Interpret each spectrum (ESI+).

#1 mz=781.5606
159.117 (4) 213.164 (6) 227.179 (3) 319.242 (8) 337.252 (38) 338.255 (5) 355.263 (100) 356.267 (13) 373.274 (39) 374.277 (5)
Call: The ion is C48H77O8+. Class: Steroids and steroid derivatives. RT 5.8 min.
Annotated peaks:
- 373.274: C24H37O3+
- 355.263: C24H35O2+
- 337.252: C24H33O+
- 319.242: C24H31+
- 213.164: C16H21+

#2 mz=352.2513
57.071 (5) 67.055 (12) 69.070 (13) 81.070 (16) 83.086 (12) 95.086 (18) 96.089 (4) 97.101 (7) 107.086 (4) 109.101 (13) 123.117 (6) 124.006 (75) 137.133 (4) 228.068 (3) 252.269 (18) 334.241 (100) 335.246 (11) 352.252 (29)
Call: Likely formula C17H37NO4S ([M+H]+, ion C17H38NO4S+). Class: Organic sulfonic acids and derivatives. RT 5.7 min.
Annotated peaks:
- 352.252: C17H38NO4S+ precursor
- 334.241: C17H36NO3S+ (H2O lost)
- 252.269: C17H34N+ (H4O4S lost)
- 137.133: C10H17+
- 124.006: C2H6NO3S+
- 123.117: C9H15+
- 109.101: C8H13+
- 107.086: C8H11+
- 97.101: C7H13+
- 95.086: C7H11+
- 83.086: C6H11+
- 81.070: C6H9+
- 69.070: C5H9+
- 67.055: C5H7+
- 57.071: C4H9+
Ranked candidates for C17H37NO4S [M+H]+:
- Capnine, CC(C)CCCCCCCCCCCC(O)C(N)CS(=O)(=O)O: 0.30
- CCCCCCCCCCCCCCC(O)C(N)CS(=O)(=O)O (in silico): 0.08
- none of these: 0.62

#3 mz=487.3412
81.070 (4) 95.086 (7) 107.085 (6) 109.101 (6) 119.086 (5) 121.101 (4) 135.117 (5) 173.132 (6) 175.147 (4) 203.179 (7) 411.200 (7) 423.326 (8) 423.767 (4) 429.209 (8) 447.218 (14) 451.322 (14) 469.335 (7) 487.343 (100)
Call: The ion is C30H47O5+. RT 5.7 min.
Annotated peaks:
- 487.343: C30H47O5+ precursor
- 451.322: C30H43O3+ (2 H2O lost)
- 423.326: C29H43O2+ (CH2O2 + H2O lost)
- 203.179: C15H23+
- 175.147: C13H19+
- 173.132: C13H17+
- 135.117: C10H15+
- 121.101: C9H13+
- 119.086: C9H11+
- 109.101: C8H13+
- 107.085: C8H11+
- 95.086: C7H11+
- 81.070: C6H9+
Ranked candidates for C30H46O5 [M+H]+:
- Quillaic acid, CC1(C)CCC2(C(=O)O)C(O)CC3(C)C(=CCC4C5(C)CCC(O)C(C)(C=O)C5CCC43C)C2C1: 0.34
- CC1(C)CCC2(C(=O)O)C(O)CC3(C)C(C(=O)C=C4C5(C)CCC(O)C(C)(C)C5CCC43C)C2C1: 0.14
- CC1(C(=O)O)CCC2(C)CCC3(C)C4CCC5C(=CC(=O)C(O)C5(C)CO)C4(C)CCC3(C)C2C1: 0.08
- none of these: 0.44

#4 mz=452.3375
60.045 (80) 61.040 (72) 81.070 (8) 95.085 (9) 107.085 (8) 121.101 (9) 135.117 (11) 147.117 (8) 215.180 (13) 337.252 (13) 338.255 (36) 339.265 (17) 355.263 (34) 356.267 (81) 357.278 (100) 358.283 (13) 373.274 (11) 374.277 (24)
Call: The ion is C26H46NO5+. Class: Steroids and steroid derivatives. RT 5.8 min.
Annotated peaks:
- 373.274: C24H37O3+ (C2H9NO2 lost)
- 357.278: C24H37O2+ (C2H9NO3 lost)
- 355.263: C24H35O2+ (C2H11NO3 lost)
- 337.252: C24H33O+ (C2H13NO4 lost)
- 215.180: C16H23+
- 147.117: C11H15+
- 135.117: C10H15+
- 121.101: C9H13+
- 107.085: C8H11+
- 95.085: C7H11+
- 81.070: C6H9+

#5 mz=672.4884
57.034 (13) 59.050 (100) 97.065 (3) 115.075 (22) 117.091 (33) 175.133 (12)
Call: Likely formula C33H66O12 ([M+NH4]+, ion C33H70NO12+). RT 5.7 min.
Annotated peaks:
- 175.133: C9H19O3+
- 117.091: C6H13O2+
- 115.075: C6H11O2+
- 59.050: C3H7O+
- 57.034: C3H5O+
Ranked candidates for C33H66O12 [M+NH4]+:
- CC(O)COC(C)COC(C)COC(C)COC(C)COC(C)COC(C)COC(C)COC(C)COC(C)COCC1CO1 (in silico): 0.08
- CC(CO)OCC(C)OCC(C)OCC(C)OCC(C)OCC(C)OCC(C)OCC(C)OCC(C)OCC(C)OCC1CO1 (in silico): 0.03
- none of these: 0.89

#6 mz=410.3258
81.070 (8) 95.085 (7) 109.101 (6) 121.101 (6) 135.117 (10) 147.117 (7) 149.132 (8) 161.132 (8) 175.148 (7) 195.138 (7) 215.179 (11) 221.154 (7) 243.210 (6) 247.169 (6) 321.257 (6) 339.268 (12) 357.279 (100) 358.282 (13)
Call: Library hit: Deoxycholic acid; C24H40O4; [M+NH4]+; CC(CCC(=O)O)C1CCC2C3CCC4CC(O)CCC4(C)C3CC(O)C12C. Alternative with the same formula: ChenoDeoxyCholic acid (CC(CCC(=O)O)C1CCC2C3C(O)CC4CC(O)CCC4(C)C3CCC12C). (Steroids and steroid derivatives). RT 5.7 min.
Annotated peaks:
- 357.279: C24H37O2+ (2 H2O + NH3 lost)
- 339.268: C24H35O+ (H9NO3 lost)
- 321.257: C24H33+ (H11NO4 lost)
- 221.154: C14H21O2+ (C10H23NO2 lost)
- 215.179: C16H23+ (C8H21NO4 lost)
- 195.138: C12H19O2+
- 175.148: C13H19+
- 161.132: C12H17+
- 149.132: C11H17+
- 147.117: C11H15+
- 135.117: C10H15+
- 121.101: C9H13+
- 109.101: C8H13+
- 95.085: C7H11+
- 81.070: C6H9+

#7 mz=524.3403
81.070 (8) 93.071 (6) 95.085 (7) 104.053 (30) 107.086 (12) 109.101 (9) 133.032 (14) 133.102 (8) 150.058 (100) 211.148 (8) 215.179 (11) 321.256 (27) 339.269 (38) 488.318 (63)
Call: Likely formula C29H49NO5S ([M+H]+, ion C29H50NO5S+). Class: Steroids and steroid derivatives. RT 5.7 min.
Annotated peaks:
- 488.318: C29H46NO3S+ (2 H2O lost)
- 339.269: C24H35O+ (C5H15NO4S lost)
- 215.179: C16H23+
- 211.148: C16H19+
- 150.058: C5H12NO2S+
- 133.102: C10H13+
- 133.032: C5H9O2S+
- 109.101: C8H13+
- 107.086: C8H11+
- 104.053: C4H10NS+
- 95.085: C7H11+
- 93.071: C7H9+
- 81.070: C6H9+
Ranked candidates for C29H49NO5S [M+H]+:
- Met-DCA, CSCCC(NC(=O)CCC(C)C1CCC2C3CCC4CC(O)CCC4(C)C3CC(O)C12C)C(=O)O: 0.22
- none of these: 0.78

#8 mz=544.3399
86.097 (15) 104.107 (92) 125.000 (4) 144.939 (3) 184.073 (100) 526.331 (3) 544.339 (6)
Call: Fragments are those of a lysophosphatidylcholine. Mass fits LPC 20:4, C28H50NO7P, as [M+H]+. RT 6.1 min.
Annotated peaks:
- 544.339: C28H51NO7P+ precursor
- 184.073: C5H15NO4P+
- 104.107: C5H14NO+
- 86.097: C5H12N+

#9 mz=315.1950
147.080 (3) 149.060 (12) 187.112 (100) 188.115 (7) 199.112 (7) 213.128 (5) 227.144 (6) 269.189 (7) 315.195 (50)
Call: Putatively 1,4a-dimethyl-9-oxo-7-propan-2-yl-3,4,10,10a-tetrahydro-2H-phenanthrene-1-carboxylic acid (C20H26O3, [M+H]+): CC(C)c1ccc2c(c1)C(=O)CC1C(C)(C(=O)O)CCCC21C. RT 6.0 min.
Annotated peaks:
- 315.195: C20H27O3+ precursor
- 269.189: C19H25O+ (CH2O2 lost)
- 227.144: C16H19O+ (C4H8O2 lost)
- 213.128: C15H17O+ (C5H10O2 lost)
- 199.112: C14H15O+ (C6H12O2 lost)
- 187.112: C13H15O+ (C7H12O2 lost)
- 147.080: C10H11O+ (C10H16O2 lost)

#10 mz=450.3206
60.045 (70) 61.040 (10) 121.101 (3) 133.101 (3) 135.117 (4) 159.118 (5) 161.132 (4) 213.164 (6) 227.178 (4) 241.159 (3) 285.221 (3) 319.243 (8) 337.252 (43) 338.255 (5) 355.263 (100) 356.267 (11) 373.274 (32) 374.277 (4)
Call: Tentative composition C26H44NO5+. RT 5.8 min.
Annotated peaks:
- 373.274: C24H37O3+ (C2H7NO2 lost)
- 355.263: C24H35O2+ (C2H9NO3 lost)
- 337.252: C24H33O+ (C2H11NO4 lost)
- 319.243: C24H31+ (C2H13NO5 lost)
- 213.164: C16H21+
- 159.118: C12H15+

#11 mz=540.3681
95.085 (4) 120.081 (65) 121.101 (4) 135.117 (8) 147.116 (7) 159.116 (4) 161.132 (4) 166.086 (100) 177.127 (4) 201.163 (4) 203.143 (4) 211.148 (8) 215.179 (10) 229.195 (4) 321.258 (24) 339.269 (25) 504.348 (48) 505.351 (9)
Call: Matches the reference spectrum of Phe-DCA. Formula C33H49NO5, ion [M+H]+, structure C(Cc1ccccc1)(NC(=O)CCC(C)C1CCC2C3CCC4CC(O)CCC4(C)C3CC(O)C12C)C(=O)O. Could also be Phe-HDCA (CC(CCC(=O)NC(Cc1ccccc1)C(=O)O)C1CCC2C3CC(O)C4CC(O)CCC4(C)C3CCC12C). RT 6.0 min.
Annotated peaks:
- 504.348: C33H46NO3+ (2 H2O lost)
- 339.269: C24H35O+
- 321.258: C24H33+
- 229.195: C17H25+
- 215.179: C16H23+
- 211.148: C16H19+
- 203.143: C14H19O+
- 201.163: C15H21+
- 177.127: C12H17O+
- 166.086: C9H12NO2+
- 161.132: C12H17+
- 159.116: C12H15+
- 147.116: C11H15+
- 135.117: C10H15+
- 121.101: C9H13+
- 120.081: C8H10N+
- 95.085: C7H11+

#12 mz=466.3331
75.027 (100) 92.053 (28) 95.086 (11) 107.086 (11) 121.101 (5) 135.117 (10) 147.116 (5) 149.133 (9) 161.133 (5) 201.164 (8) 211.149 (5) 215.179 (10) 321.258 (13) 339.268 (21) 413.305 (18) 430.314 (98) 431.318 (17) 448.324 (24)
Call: Likely formula C27H47NO3S ([M+H]+, ion C27H48NO3S+). RT 5.9 min.
Annotated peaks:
- 448.324: C27H46NO2S+ (H2O lost)
- 430.314: C27H44NOS+ (2 H2O lost)
- 339.268: C24H35O+ (C3H13NO2S lost)
- 321.258: C24H33+ (C3H15NO3S lost)
- 215.179: C16H23+
- 211.149: C16H19+
- 201.164: C15H21+
- 161.133: C12H17+
- 149.133: C11H17+
- 147.116: C11H15+
- 135.117: C10H15+
- 121.101: C9H13+
- 107.086: C8H11+
- 95.086: C7H11+
- 92.053: C3H10NS+
- 75.027: C3H7S+
Ranked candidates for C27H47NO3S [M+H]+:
- CSCCNC(=O)CCC(C)C1CCC2C3CCC4CC(O)CCC4(C)C3CC(O)C12C: 0.43
- CSCCNC(=O)CCC(C)C1CCC2C3C(O)CC4CC(O)CCC4(C)C3CCC12C: 0.19
- none of these: 0.38

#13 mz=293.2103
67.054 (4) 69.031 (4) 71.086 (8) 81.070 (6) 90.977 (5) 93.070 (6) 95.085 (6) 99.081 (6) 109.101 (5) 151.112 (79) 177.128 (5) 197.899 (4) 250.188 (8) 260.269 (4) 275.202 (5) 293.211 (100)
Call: The ion is C18H29O3+. RT 6.0 min.
Annotated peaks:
- 293.211: C18H29O3+ precursor
- 275.202: C18H27O2+ (H2O lost)
- 177.128: C12H17O+ (C6H12O2 lost)
- 151.112: C10H15O+ (C8H14O2 lost)
- 109.101: C8H13+ (C10H16O3 lost)
- 99.081: C6H11O+ (C12H18O2 lost)
- 95.085: C7H11+ (C11H18O3 lost)
- 93.070: C7H9+
- 81.070: C6H9+
- 71.086: C5H11+
- 67.054: C5H7+

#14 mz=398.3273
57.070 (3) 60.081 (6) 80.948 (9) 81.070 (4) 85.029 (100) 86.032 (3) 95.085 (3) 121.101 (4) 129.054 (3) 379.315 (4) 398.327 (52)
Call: The ion is C23H44NO4+. RT 6.1 min.
Annotated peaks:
- 398.327: C23H44NO4+ precursor
- 85.029: C4H5O2+
- 60.081: C3H10N+

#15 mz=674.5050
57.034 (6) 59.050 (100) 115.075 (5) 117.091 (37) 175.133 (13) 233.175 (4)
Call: PPG (11), CC(O)COC(C)COC(C)COC(C)COC(C)COC(C)COC(C)COC(C)COC(C)COC(C)COC(C)CO; C33H68O12, [M+NH4]+. No standard was run. Class: Organooxygen compounds. RT 5.6 min.
Annotated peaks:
- 175.133: C9H19O3+
- 117.091: C6H13O2+
- 115.075: C6H11O2+
- 59.050: C3H7O+
- 57.034: C3H5O+
Ranked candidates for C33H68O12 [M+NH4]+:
- PPG (11), CC(O)COC(C)COC(C)COC(C)COC(C)COC(C)COC(C)COC(C)COC(C)COC(C)COC(C)CO: 0.94
- none of these: 0.06

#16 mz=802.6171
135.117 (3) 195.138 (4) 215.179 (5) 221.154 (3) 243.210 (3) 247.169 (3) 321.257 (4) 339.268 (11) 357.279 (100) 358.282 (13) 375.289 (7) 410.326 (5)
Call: The ion is C48H84NO8+. This ion alone may not settle the call. RT 5.7 min.
Annotated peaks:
- 410.326: C24H44NO4+
- 375.289: C24H39O3+
- 357.279: C24H37O2+
- 339.268: C24H35O+
- 215.179: C16H23+
- 195.138: C12H19O2+

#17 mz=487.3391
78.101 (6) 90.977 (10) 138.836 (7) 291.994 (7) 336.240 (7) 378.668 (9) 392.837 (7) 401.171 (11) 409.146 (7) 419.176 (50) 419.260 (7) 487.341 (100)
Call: No confident match or formula. RT 6.1 min.

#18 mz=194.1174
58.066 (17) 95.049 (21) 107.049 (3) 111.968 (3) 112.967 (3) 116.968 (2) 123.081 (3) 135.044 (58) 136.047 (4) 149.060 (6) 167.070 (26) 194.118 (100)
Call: The ion is C11H16NO2+. RT 5.5 min.
Annotated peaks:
- 194.118: C11H16NO2+ precursor
- 149.060: C9H9O2+ (C2H7N lost)
- 135.044: C8H7O2+ (C3H9N lost)
- 123.081: C8H11O+ (C3H5NO lost)
- 107.049: C7H7O+ (C4H9NO lost)
- 95.049: C6H7O+ (C5H9NO lost)
- 58.066: C3H8N+ (C8H8O2 lost)

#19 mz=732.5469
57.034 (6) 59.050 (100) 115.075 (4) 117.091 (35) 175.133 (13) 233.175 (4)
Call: PPG (12), CC(O)COC(C)COC(C)COC(C)COC(C)COC(C)COC(C)COC(C)COC(C)COC(C)COC(C)COC(C)CO; C36H74O13, [M+NH4]+. No standard was run. Class: Organooxygen compounds. RT 5.8 min.
Annotated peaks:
- 233.175: C12H25O4+
- 175.133: C9H19O3+
- 117.091: C6H13O2+
- 115.075: C6H11O2+
- 59.050: C3H7O+
- 57.034: C3H5O+
Ranked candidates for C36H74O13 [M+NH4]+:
- PPG (12), CC(O)COC(C)COC(C)COC(C)COC(C)COC(C)COC(C)COC(C)COC(C)COC(C)COC(C)COC(C)CO: 0.95
- none of these: 0.05

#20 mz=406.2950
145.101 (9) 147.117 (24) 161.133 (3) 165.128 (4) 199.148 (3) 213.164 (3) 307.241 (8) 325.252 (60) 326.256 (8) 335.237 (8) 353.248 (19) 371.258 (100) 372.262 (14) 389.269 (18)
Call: The ion is C24H40NO4+. Class: Steroids and steroid derivatives. RT 5.5 min.
Annotated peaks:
- 389.269: C24H37O4+ (NH3 lost)
- 371.258: C24H35O3+ (H2O + NH3 lost)
- 353.248: C24H33O2+ (2 H2O + NH3 lost)
- 335.237: C24H31O+ (H9NO3 lost)
- 325.252: C23H33O+ (CH7NO3 lost)
- 307.241: C23H31+ (CH9NO4 lost)
- 165.128: C11H17O+
- 147.117: C11H15+
- 145.101: C11H13+

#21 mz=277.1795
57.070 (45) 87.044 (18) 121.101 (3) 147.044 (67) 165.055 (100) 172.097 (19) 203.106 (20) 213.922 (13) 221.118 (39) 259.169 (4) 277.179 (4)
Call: The ion is C17H25O3+. Class: Cinnamic acids and derivatives. RT 5.9 min.
Annotated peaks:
- 277.179: C17H25O3+ precursor
- 221.118: C13H17O3+ (C4H8 lost)
- 203.106: C13H15O2+ (C4H10O lost)
- 165.055: C9H9O3+ (C8H16 lost)
- 147.044: C9H7O2+ (C8H18O lost)
- 87.044: C4H7O2+ (C13H18O lost)
- 57.070: C4H9+

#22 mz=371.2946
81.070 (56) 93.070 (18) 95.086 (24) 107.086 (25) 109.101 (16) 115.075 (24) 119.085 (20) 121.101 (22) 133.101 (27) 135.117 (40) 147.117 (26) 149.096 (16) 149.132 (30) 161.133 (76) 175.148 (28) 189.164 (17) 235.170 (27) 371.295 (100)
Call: The ion is C25H39O2+. Class: Steroids and steroid derivatives. RT 6.1 min.
Annotated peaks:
- 371.295: C25H39O2+ precursor
- 235.170: C15H23O2+ (C10H16 lost)
- 189.164: C14H21+ (C11H18O2 lost)
- 175.148: C13H19+ (C12H20O2 lost)
- 161.133: C12H17+
- 149.132: C11H17+
- 149.096: C10H13O+
- 147.117: C11H15+
- 135.117: C10H15+
- 133.101: C10H13+
- 121.101: C9H13+
- 119.085: C9H11+
- 115.075: C6H11O2+
- 109.101: C8H13+
- 107.086: C8H11+
- 95.086: C7H11+
- 93.070: C7H9+
- 81.070: C6H9+

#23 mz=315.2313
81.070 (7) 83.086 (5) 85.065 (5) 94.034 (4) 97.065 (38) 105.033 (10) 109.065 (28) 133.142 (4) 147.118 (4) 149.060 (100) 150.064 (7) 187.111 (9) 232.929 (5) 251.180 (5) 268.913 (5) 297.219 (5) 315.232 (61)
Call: The ion is C21H31O2+. Class: Steroids and steroid derivatives. RT 6.0 min.
Annotated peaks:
- 315.232: C21H31O2+ precursor
- 251.180: C19H23+ (C2H8O2 lost)
- 187.111: C13H15O+ (C8H16O lost)
- 149.060: C9H9O2+ (C12H22 lost)
- 109.065: C7H9O+
- 105.033: C7H5O+
- 97.065: C6H9O+
- 85.065: C5H9O+
- 83.086: C6H11+
- 81.070: C6H9+

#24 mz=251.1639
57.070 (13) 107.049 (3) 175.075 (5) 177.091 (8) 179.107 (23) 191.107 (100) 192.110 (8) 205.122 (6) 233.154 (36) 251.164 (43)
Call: Likely formula C15H22O3 ([M+H]+, ion C15H23O3+). RT 5.7 min.
Annotated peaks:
- 251.164: C15H23O3+ precursor
- 233.154: C15H21O2+ (H2O lost)
- 205.122: C13H17O2+ (C2H6O lost)
- 191.107: C12H15O2+ (C3H8O lost)
- 179.107: C11H15O2+ (C4H8O lost)
- 177.091: C11H13O2+ (C4H10O lost)
- 57.070: C4H9+ (C11H14O3 lost)

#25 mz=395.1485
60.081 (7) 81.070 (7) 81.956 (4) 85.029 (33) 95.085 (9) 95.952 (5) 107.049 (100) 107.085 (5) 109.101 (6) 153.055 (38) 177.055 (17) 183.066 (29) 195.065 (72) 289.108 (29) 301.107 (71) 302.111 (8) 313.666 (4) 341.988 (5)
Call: Likely formula C23H22O6 ([M+H]+, ion C23H23O6+). Class: Diarylheptanoids. RT 5.6 min.
Annotated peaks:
- 301.107: C17H17O5+ (C6H6O lost)
- 289.108: C16H17O5+ (C7H6O lost)
- 195.065: C10H11O4+
- 183.066: C9H11O4+
- 177.055: C10H9O3+
- 153.055: C8H9O3+
- 109.101: C8H13+
- 107.085: C8H11+
- 107.049: C7H7O+
- 95.085: C7H11+
- 85.029: C4H5O2+
- 81.070: C6H9+
Ranked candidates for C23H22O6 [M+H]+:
- COc1cc(O)c(Cc2ccccc2O)c(O)c1C(=O)CCc1ccc(O)cc1: 0.47
- none of these: 0.53

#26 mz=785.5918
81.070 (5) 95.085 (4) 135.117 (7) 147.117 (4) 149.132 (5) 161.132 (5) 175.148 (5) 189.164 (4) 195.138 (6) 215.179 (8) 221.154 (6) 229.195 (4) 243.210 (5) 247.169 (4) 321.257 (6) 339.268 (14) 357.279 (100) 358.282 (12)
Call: The ion is C48H81O8+. Class: Steroids and steroid derivatives. RT 5.7 min.
Annotated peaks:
- 357.279: C24H37O2+
- 339.268: C24H35O+
- 321.257: C24H33+
- 247.169: C16H23O2+
- 243.210: C18H27+
- 229.195: C17H25+
- 221.154: C14H21O2+
- 215.179: C16H23+
- 195.138: C12H19O2+
- 189.164: C14H21+
- 175.148: C13H19+
- 161.132: C12H17+
- 149.132: C11H17+
- 147.117: C11H15+
- 135.117: C10H15+
- 95.085: C7H11+
- 81.070: C6H9+
Ranked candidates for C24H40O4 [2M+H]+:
- Deoxycholic acid, CC(CCC(=O)O)C1CCC2C3CCC4CC(O)CCC4(C)C3CC(O)C12C: 0.30
- ChenoDeoxyCholic acid, CC(CCC(=O)O)C1CCC2C3C(O)CC4CC(O)CCC4(C)C3CCC12C: 0.13
- Hyodeoxycholic acid, CC(CCC(=O)O)C1CCC2C3CC(O)C4CC(O)CCC4(C)C3CCC12C: 0.05
- CC(CCC(=O)O)C1CCC2C3CCC4CC(O)CCC4(C)C3C(O)CC12C: 0.04
- 1beta,3alpha-Dihydroxy-5beta-cholan-24-oic Acid, CC(CCC(=O)O)C1CCC2C3CCC4CC(O)CC(O)C4(C)C3CCC12C: 0.03
- none of these: 0.45

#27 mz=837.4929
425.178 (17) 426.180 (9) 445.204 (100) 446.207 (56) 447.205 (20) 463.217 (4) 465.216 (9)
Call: No confident match or formula. RT 5.8 min.

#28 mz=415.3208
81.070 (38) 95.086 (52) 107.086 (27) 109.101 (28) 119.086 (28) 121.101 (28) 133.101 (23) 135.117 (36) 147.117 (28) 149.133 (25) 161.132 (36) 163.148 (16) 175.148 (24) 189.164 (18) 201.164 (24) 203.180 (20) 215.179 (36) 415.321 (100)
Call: The ion is C27H43O3+. RT 5.6 min.
Annotated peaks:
- 415.321: C27H43O3+ precursor
- 215.179: C16H23+
- 203.180: C15H23+
- 201.164: C15H21+
- 189.164: C14H21+
- 175.148: C13H19+
- 163.148: C12H19+
- 161.132: C12H17+
- 149.133: C11H17+
- 147.117: C11H15+
- 135.117: C10H15+
- 133.101: C10H13+
- 121.101: C9H13+
- 119.086: C9H11+
- 109.101: C8H13+
- 107.086: C8H11+
- 95.086: C7H11+
- 81.070: C6H9+

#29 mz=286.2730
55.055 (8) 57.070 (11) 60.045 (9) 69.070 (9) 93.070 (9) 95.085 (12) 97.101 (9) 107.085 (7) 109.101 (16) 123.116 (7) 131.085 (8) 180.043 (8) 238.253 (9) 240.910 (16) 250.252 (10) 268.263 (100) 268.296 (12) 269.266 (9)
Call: Likely formula C17H35NO2 ([M+H]+, ion C17H36NO2+). RT 5.5 min.
Annotated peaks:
- 268.263: C17H34NO+ (H2O lost)
- 250.252: C17H32N+ (2 H2O lost)
- 238.253: C16H32N+ (CH4O2 lost)
- 123.116: C9H15+ (C8H21NO2 lost)
- 109.101: C8H13+ (C9H23NO2 lost)
- 107.085: C8H11+ (C9H25NO2 lost)
- 97.101: C7H13+ (C10H23NO2 lost)
- 95.085: C7H11+ (C10H25NO2 lost)
- 93.070: C7H9+ (C10H27NO2 lost)
- 69.070: C5H9+
- 60.045: C2H6NO+
- 57.070: C4H9+
- 55.055: C4H7+

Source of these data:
Sample origin: Mus musculus
Instrument: Q Exactive
Preparation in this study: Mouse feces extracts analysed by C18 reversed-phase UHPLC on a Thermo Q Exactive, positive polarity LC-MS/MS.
Genotype: Fpr1 knockout
Medium: high-fat diet
Material: feces
Project: SEED - Fpr1
Tags: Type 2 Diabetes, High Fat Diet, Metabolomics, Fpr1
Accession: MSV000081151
